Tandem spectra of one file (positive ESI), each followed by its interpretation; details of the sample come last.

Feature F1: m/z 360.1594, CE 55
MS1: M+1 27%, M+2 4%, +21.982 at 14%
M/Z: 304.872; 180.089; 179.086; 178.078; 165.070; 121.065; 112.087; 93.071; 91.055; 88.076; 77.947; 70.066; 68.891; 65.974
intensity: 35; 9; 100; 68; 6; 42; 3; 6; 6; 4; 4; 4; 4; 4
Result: Composition C23H22NO3+; not identified further. Likely class: Fluorenes. Estimated probability 0.96. RT = 559 s.
Peak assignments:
m/z 179.086 C14H11+
m/z 178.078 C14H10+•
m/z 165.070 C13H9+
m/z 121.065 C8H9O+
m/z 93.071 C7H9+
m/z 91.055 C7H7+

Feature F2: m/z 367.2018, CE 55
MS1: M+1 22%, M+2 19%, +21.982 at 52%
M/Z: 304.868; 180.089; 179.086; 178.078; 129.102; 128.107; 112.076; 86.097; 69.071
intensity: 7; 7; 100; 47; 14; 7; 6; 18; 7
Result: Likely formula C22H26N2O3 ([M+H]+, ion C22H27N2O3+). Likely class: Fluorenes. Estimated probability 0.99. RT = 552 s.
Peak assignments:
m/z 179.086 C14H11+
m/z 178.078 C14H10+•
m/z 129.102 C6H13N2O+
m/z 128.107 C7H14NO+
m/z 112.076 C6H10NO+
m/z 86.097 C5H12N+
m/z 69.071 C5H9+
Structure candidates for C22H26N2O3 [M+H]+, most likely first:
CC(=O)NCCCCCNC(=O)OCC1c2ccccc2-c2ccccc21 (in silico) 22%
not listed 78%

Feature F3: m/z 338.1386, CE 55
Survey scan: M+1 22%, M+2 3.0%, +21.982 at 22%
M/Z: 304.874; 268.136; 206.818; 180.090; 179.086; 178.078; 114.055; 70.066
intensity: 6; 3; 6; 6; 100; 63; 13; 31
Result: Composition C20H20NO4+; not identified further. Likely class: Fluorenes. Estimated probability 1.00. RT = 544 s.
Peak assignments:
m/z 179.086 C14H11+
m/z 178.078 C14H10+•
m/z 114.055 C5H8NO2+
m/z 70.066 C4H8N+

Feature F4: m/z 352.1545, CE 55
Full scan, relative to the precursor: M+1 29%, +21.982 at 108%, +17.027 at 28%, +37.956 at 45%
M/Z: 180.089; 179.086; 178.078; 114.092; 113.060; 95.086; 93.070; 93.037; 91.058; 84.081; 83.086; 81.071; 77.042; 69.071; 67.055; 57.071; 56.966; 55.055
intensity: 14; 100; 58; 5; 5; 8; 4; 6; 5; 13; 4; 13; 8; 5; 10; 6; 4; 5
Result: Composition C21H22NO4+; not identified further. Likely class: Fluorenes. Estimated probability 1.00. RT = 574 s.
Peak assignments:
m/z 179.086 C14H11+
m/z 178.078 C14H10+•
m/z 114.092 C6H12NO+
m/z 113.060 C6H9O2+
m/z 95.086 C7H11+
m/z 84.081 C5H10N+
m/z 83.086 C6H11+
m/z 81.071 C6H9+
m/z 69.071 C5H9+
m/z 67.055 C5H7+
m/z 57.071 C4H9+
m/z 55.055 C4H7+

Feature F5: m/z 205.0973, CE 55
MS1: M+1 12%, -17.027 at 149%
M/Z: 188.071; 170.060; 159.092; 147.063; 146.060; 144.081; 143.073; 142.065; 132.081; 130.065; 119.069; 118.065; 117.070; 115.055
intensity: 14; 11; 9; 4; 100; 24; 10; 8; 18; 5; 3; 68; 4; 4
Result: Level 2: Tryptophan | C11H12N2O2 | [M+H]+ | NC(Cc1c[nH]c2ccccc12)C(=O)O. Class: Organoheterocyclic compounds > Indoles and derivatives. RT = 565 s.
Peak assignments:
m/z 188.071 C11H10NO2+ loss of NH3
m/z 170.060 C11H8NO+ loss of H2O + NH3
m/z 159.092 C10H11N2+ tryptophan immonium
m/z 146.060 C9H8NO+ loss of C2H5NO
m/z 144.081 C10H10N+ loss of CH3NO2
m/z 142.065 C10H8N+ loss of CH5NO2
m/z 132.081 C9H10N+ from *Cc1c[nH]c2ccccc12
m/z 130.065 C9H8N+ indolylmethyl (quinolinium)
m/z 118.065 C8H8N+ from *c1c[nH]c2ccccc12
m/z 117.070 C9H9+ loss of C2H4N2O2
m/z 115.055 C9H7+ loss of C2H6N2O2

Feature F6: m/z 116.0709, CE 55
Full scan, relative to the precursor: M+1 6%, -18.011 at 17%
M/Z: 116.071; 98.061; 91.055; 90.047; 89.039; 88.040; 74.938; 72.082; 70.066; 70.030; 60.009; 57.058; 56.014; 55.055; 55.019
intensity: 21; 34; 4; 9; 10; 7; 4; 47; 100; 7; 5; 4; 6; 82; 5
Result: Composition C5H10NO2+; not identified further. Possibly formed in the source. Estimated probability 1.00. RT = 563 s.
Peak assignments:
m/z 116.071 C5H10NO2+ (precursor)
m/z 98.061 C5H8NO+ loss of H2O
m/z 88.040 C3H6NO2+ loss of C2H4
m/z 72.082 C4H10N+ loss of CO2
m/z 70.066 C4H8N+ loss of CH2O2
m/z 70.030 C3H4NO+ loss of C2H6O
m/z 60.009 CH2NO2+ loss of C4H8
m/z 56.014 C2H2NO+ loss of C3H8O
m/z 55.055 C4H7+ loss of CH3NO2
m/z 55.019 C3H3O+ loss of C2H7NO

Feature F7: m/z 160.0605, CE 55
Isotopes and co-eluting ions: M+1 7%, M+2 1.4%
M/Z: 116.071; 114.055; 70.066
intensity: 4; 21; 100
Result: Likely formula C6H9NO4 ([M+H]+, ion C6H10NO4+). Likely class: Carboxylic acids and derivatives. Estimated probability 0.98. RT = 546 s.
Peak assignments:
m/z 114.055 C5H8NO2+ loss of CH2O2
m/z 70.066 C4H8N+ loss of C2H2O4
Structure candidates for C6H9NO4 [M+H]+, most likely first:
pyrrolidine-1,2-dicarboxylic acid, O=C(O)C1CCCN1C(=O)O 43%
O=COC(=O)OC1CCCN1 (in silico) 3%
not listed 54%

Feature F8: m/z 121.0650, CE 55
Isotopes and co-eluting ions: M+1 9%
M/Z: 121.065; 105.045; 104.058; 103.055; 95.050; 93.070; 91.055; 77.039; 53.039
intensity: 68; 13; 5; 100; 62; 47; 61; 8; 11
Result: Composition C8H9O+; not identified further. Possibly formed in the source. Estimated probability 1.00. RT = 565 s.
Peak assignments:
m/z 121.065 C8H9O+ (precursor)
m/z 103.055 C8H7+ loss of H2O
m/z 95.050 C6H7O+ loss of C2H2
m/z 93.070 C7H9+ loss of CO
m/z 91.055 C7H7+ loss of CH2O
m/z 77.039 C6H5+ loss of C2H4O
m/z 53.039 C4H5+ loss of C4H4O

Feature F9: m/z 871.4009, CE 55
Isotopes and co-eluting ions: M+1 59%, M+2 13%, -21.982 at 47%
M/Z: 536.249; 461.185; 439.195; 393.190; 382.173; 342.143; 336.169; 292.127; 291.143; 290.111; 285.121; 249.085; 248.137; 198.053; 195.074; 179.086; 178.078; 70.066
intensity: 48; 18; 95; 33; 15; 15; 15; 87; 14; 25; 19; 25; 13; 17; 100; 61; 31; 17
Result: Unassigned. RT = 546 s

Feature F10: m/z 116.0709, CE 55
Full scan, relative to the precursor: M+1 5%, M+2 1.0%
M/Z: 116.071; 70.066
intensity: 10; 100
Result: [M+H]+ of C5H9NO2: Proline, O=C(O)C1CCCN1. Likely class: Carboxylic acids and derivatives. Estimated probability 0.92. RT = 545 s.
Peak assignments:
m/z 116.071 C5H10NO2+ (precursor)
m/z 70.066 C4H8N+ pyrrolinium (proline/pyrrolidine immonium)
Structure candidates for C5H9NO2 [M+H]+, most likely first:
Proline, O=C(O)C1CCCN1 92%
not listed 8%

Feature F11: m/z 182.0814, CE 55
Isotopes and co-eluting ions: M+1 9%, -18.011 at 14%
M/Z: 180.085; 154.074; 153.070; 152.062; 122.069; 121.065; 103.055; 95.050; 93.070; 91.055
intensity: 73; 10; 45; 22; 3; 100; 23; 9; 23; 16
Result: Composition C9H12NO3+; not identified further. Estimated probability 0.94. RT = 556 s.
Peak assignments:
m/z 121.065 C8H9O+ loss of CH3NO2
m/z 103.055 C8H7+ loss of CH5NO3
m/z 95.050 C6H7O+ loss of C3H5NO2
m/z 93.070 C7H9+ loss of C2H3NO3
m/z 91.055 C7H7+ loss of C2H5NO3

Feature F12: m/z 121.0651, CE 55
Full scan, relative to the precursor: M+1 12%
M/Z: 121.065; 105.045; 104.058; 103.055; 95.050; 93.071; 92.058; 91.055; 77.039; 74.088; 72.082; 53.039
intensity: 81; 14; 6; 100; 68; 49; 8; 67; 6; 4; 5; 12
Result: Composition C8H9O+; not identified further. Possibly formed in the source. Estimated probability 1.00. RT = 555 s.
Peak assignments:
m/z 121.065 C8H9O+ (precursor)
m/z 103.055 C8H7+ loss of H2O
m/z 95.050 C6H7O+ loss of C2H2
m/z 93.071 C7H9+ loss of CO
m/z 91.055 C7H7+ loss of CH2O
m/z 77.039 C6H5+ loss of C2H4O
m/z 53.039 C4H5+ loss of C4H4O

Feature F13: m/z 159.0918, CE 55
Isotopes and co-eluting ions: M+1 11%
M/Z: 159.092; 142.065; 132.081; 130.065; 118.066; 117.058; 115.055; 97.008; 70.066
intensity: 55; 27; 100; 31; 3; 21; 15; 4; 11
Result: Composition C10H11N2+; not identified further. Estimated probability 1.00. RT = 558 s.
Peak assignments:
m/z 159.092 C10H11N2+ (precursor)
m/z 142.065 C10H8N+ loss of NH3
m/z 132.081 C9H10N+ loss of HCN
m/z 130.065 C9H8N+ loss of CH3N
m/z 117.058 C8H7N+•
m/z 115.055 C9H7+ loss of CH4N2
m/z 70.066 C4H8N+ loss of C6H3N

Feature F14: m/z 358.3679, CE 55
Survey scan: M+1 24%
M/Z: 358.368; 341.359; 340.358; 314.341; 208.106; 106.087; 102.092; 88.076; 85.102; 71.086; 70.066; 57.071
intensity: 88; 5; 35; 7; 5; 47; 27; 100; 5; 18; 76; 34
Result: Composition C22H48NO2+; not identified further. Estimated probability 1.00. RT = 545 s.
Peak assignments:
m/z 358.368 C22H48NO2+ (precursor)
m/z 85.102 C6H13+
m/z 71.086 C5H11+
m/z 57.071 C4H9+

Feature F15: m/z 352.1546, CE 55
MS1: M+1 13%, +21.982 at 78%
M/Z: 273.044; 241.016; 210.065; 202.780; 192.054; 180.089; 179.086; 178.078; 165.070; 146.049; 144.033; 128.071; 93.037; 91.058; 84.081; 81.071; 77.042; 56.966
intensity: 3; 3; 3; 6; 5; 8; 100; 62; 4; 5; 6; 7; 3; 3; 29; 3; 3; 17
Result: Composition C21H22NO4+; not identified further. Likely class: Fluorenes. Estimated probability 0.99. RT = 552 s.
Peak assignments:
m/z 179.086 C14H11+
m/z 178.078 C14H10+•
m/z 165.070 C13H9+
m/z 128.071 C6H10NO2+
m/z 84.081 C5H10N+

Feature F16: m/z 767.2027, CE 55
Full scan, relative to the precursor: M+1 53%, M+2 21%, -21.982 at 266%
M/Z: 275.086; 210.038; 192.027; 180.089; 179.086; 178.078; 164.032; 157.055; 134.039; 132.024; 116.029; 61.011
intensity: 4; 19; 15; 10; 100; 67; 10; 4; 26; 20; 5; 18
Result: No confident match or formula. RT = 546 s

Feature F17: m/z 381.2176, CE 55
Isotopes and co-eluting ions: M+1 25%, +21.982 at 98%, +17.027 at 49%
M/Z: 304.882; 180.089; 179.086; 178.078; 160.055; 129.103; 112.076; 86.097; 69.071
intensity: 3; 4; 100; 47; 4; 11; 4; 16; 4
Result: Likely formula C23H28N2O3 ([M+H]+, ion C23H29N2O3+). Likely class: Fluorenes. Estimated probability 0.93. RT = 554 s.
Peak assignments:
m/z 179.086 C14H11+
m/z 178.078 C14H10+•
m/z 129.103 C6H13N2O+
m/z 112.076 C6H10NO+
m/z 86.097 C5H12N+
Structure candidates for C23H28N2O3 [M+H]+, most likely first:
CCC(=O)NCCCCCNC(=O)OCC1c2ccccc2-c2ccccc21 (in silico) 21%
not listed 79%

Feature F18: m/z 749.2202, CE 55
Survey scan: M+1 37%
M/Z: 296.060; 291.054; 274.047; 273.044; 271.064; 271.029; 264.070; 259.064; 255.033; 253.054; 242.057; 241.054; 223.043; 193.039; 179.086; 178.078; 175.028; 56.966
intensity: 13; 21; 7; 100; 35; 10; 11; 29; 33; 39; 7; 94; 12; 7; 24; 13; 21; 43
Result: No annotation. RT = 553 s

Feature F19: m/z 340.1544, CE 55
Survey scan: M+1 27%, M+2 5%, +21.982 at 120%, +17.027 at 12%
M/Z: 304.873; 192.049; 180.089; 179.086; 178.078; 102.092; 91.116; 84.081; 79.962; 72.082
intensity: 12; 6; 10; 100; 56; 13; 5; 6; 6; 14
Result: Likely formula C20H21NO4 ([M+H]+, ion C20H22NO4+). Likely class: Fluorenes. Estimated probability 0.96. RT = 561 s.
Peak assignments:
m/z 179.086 C14H11+
m/z 178.078 C14H10+•
m/z 102.092 C5H12NO+
m/z 84.081 C5H10N+
m/z 72.082 C4H10N+
Structure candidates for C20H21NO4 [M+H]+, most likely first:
5-(9H-fluoren-9-ylmethoxycarbonylamino)pentanoic acid, O=C(O)CCCCNC(=O)OCC1c2ccccc2-c2ccccc21 50%
Fmoc-valine, CC(C)C(NC(=O)OCC1c2ccccc2-c2ccccc21)C(=O)O 7%
not listed 43%

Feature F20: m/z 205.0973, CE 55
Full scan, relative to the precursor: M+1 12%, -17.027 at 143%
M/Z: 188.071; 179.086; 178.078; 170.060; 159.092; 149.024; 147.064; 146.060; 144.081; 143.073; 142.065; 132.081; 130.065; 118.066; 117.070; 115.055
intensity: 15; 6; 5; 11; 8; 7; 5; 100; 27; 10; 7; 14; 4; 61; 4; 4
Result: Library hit: Tryptophan; C11H12N2O2; [M+H]+; NC(Cc1c[nH]c2ccccc12)C(=O)O. A positional isomer or stereoisomer could give the same spectrum. Belongs to Organoheterocyclic compounds > Indoles and derivatives. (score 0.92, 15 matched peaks). RT = 555 s.
Peak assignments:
m/z 188.071 C11H10NO2+ loss of NH3
m/z 170.060 C11H8NO+ loss of H2O + NH3
m/z 159.092 C10H11N2+ tryptophan immonium
m/z 146.060 C9H8NO+ loss of C2H5NO
m/z 144.081 C10H10N+ loss of CH3NO2
m/z 143.073 C10H9N+•
m/z 142.065 C10H8N+ loss of CH5NO2
m/z 132.081 C9H10N+ from *Cc1c[nH]c2ccccc12
m/z 130.065 C9H8N+ indolylmethyl (quinolinium)
m/z 118.066 C8H8N+ from *c1c[nH]c2ccccc12
m/z 117.070 C9H9+ loss of C2H4N2O2
m/z 115.055 C9H7+ loss of C2H6N2O2

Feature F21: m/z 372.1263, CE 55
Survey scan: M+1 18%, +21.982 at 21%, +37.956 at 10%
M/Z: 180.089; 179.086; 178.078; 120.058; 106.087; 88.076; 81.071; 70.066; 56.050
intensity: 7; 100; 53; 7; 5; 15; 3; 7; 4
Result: Likely formula C20H21NO4S ([M+H]+, ion C20H22NO4S+). Estimated probability 0.98. RT = 562 s.
Peak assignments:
m/z 179.086 C14H11+
m/z 178.078 C14H10+•
m/z 106.087 C4H12NO2+
m/z 88.076 C4H10NO+
m/z 70.066 C4H8N+
m/z 56.050 C3H6N+
Structure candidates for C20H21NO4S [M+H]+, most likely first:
CSCCC(NC(=O)OCC1c2ccccc2-c2ccccc21)C(=O)O 56%
not listed 44%

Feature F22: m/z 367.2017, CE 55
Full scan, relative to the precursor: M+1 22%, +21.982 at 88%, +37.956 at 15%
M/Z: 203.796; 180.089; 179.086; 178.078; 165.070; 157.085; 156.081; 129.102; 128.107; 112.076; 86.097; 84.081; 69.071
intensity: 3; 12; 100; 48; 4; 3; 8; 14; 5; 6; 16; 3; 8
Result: Likely formula C22H26N2O3 ([M+H]+, ion C22H27N2O3+). Likely class: Fluorenes. Estimated probability 0.98. RT = 574 s.
Peak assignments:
m/z 179.086 C14H11+
m/z 178.078 C14H10+•
m/z 165.070 C13H9+
m/z 156.081 C11H10N+
m/z 129.102 C6H13N2O+
m/z 128.107 C7H14NO+
m/z 112.076 C6H10NO+
m/z 86.097 C5H12N+
m/z 69.071 C5H9+
Structure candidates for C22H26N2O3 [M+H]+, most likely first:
CC(=O)NCCCCCNC(=O)OCC1c2ccccc2-c2ccccc21 (in silico) 22%
not listed 78%

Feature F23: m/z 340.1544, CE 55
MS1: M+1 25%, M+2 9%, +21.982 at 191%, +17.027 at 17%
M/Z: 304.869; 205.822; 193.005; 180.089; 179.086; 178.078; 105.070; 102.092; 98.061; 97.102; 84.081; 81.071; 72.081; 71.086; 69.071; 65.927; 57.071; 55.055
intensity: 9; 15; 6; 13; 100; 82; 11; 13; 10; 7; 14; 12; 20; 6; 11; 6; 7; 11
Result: Composition C20H22NO4+; not identified further. Estimated probability 0.99. RT = 572 s.
Peak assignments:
m/z 179.086 C14H11+
m/z 178.078 C14H10+•
m/z 105.070 C8H9+
m/z 102.092 C5H12NO+
m/z 98.061 C5H8NO+
m/z 97.102 C7H13+
m/z 84.081 C5H10N+
m/z 81.071 C6H9+
m/z 72.081 C4H10N+
m/z 71.086 C5H11+
m/z 69.071 C5H9+
m/z 57.071 C4H9+
m/z 55.055 C4H7+

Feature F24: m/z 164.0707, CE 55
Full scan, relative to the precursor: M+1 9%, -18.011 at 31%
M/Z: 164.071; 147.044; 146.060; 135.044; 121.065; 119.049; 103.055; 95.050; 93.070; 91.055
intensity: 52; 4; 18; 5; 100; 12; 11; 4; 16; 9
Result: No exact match. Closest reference: noroxyhydrastinine, O=C1NCCc2cc3c(cc21)OCO3 ([M+H]+ 192.0655), shifted by -27.9949 (-CO). So [M+H]+ of C9H9NO2. Treat the relationship as a lead only. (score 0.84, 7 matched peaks). RT = 560 s.
Peak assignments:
m/z 164.071 C9H10NO2+ (precursor)
m/z 147.044 C9H7O2+ loss of NH3
m/z 146.060 C9H8NO+ loss of H2O
m/z 135.044 C8H7O2+ loss of CH3N
m/z 121.065 C8H9O+ loss of HNCO
m/z 119.049 C8H7O+ loss of CH3NO
m/z 91.055 C7H7+ loss of C2H3NO2

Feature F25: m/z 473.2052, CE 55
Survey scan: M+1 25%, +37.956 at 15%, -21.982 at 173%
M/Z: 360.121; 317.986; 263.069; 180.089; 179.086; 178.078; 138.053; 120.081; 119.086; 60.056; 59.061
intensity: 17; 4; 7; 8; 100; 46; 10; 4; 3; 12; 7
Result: Likely formula C26H30N2O5 ([M+Na]+, ion C26H30N2NaO5+). Estimated probability 0.97. RT = 553 s.
Peak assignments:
m/z 360.121 C20H19NNaO4+
m/z 179.086 C14H11+
m/z 178.078 C14H10+•
m/z 138.053 C5H9NNaO2+
m/z 59.061 C2H7N2+
Structure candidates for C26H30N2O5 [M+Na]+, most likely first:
CCC(C)C(NC(=O)OCC1c2ccccc2-c2ccccc21)C(=O)N1CCCC1C(=O)O 6%
CC(C)CC(NC(=O)C1CCCN1C(=O)OCC1c2ccccc2-c2ccccc21)C(=O)O 6%
CC(C)CC(NC(=O)OCC1c2ccccc2-c2ccccc21)C(=O)N1CCCC1C(=O)O 5%
CC(C)(C)N(CC(=O)O)C(=O)C1(NC(=O)OCC2c3ccccc3-c3ccccc32)CCC1 4%
not listed 79%

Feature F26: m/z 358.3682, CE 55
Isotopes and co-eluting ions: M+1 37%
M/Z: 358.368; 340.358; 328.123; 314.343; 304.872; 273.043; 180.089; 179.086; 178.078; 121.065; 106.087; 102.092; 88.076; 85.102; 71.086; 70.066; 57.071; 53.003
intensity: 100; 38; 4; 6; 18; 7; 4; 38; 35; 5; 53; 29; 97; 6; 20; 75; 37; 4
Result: Composition C22H48NO2+; not identified further. Estimated probability 1.00. RT = 562 s.
Peak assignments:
m/z 358.368 C22H48NO2+ (precursor)
m/z 314.343 C20H44NO+ loss of C2H4O
m/z 85.102 C6H13+
m/z 71.086 C5H11+
m/z 57.071 C4H9+

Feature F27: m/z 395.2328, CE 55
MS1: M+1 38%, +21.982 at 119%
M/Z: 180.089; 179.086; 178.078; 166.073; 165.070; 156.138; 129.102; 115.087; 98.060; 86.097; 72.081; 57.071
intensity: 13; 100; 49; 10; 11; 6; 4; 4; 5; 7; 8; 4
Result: Composition C24H31N2O3+; not identified further. Likely class: Fluorenes. Estimated probability 0.94. RT = 570 s.
Peak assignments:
m/z 179.086 C14H11+
m/z 178.078 C14H10+•
m/z 165.070 C13H9+
m/z 156.138 C9H18NO+
m/z 129.102 C6H13N2O+
m/z 115.087 C5H11N2O+
m/z 98.060 C5H8NO+
m/z 86.097 C5H12N+
m/z 72.081 C4H10N+

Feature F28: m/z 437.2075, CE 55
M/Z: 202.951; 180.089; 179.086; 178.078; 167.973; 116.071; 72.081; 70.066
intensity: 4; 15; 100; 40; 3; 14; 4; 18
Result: Likely formula C25H28N2O5 ([M+H]+, ion C25H29N2O5+). Estimated probability 0.97. RT = 548 s.
Peak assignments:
m/z 179.086 C14H11+
m/z 178.078 C14H10+•
m/z 116.071 C5H10NO2+
m/z 72.081 C4H10N+
m/z 70.066 C4H8N+
Structure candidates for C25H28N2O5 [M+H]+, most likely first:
CC(C)C(NC(=O)OCC1c2ccccc2-c2ccccc21)C(=O)N1CCCC1C(=O)O 33%
CC(C)C(NC(=O)C1CCCN1C(=O)OCC1c2ccccc2-c2ccccc21)C(=O)O 9%
not listed 58%

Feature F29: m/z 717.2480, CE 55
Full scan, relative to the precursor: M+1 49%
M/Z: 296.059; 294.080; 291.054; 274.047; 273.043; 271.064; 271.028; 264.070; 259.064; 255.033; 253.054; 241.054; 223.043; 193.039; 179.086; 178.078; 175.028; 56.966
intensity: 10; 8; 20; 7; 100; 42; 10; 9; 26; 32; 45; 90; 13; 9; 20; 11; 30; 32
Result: No confident match or formula. RT = 552 s

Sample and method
Species: Bacteroides fragilis
Acquired on: Thermo Q-Exactive HF
Strain: ATCC 25285
Treatment: 13C-labelled inulin tracer
Method: Fmoc-derivatization-LC-HRMS
Material: microbial cells
Time: 24 h
Study: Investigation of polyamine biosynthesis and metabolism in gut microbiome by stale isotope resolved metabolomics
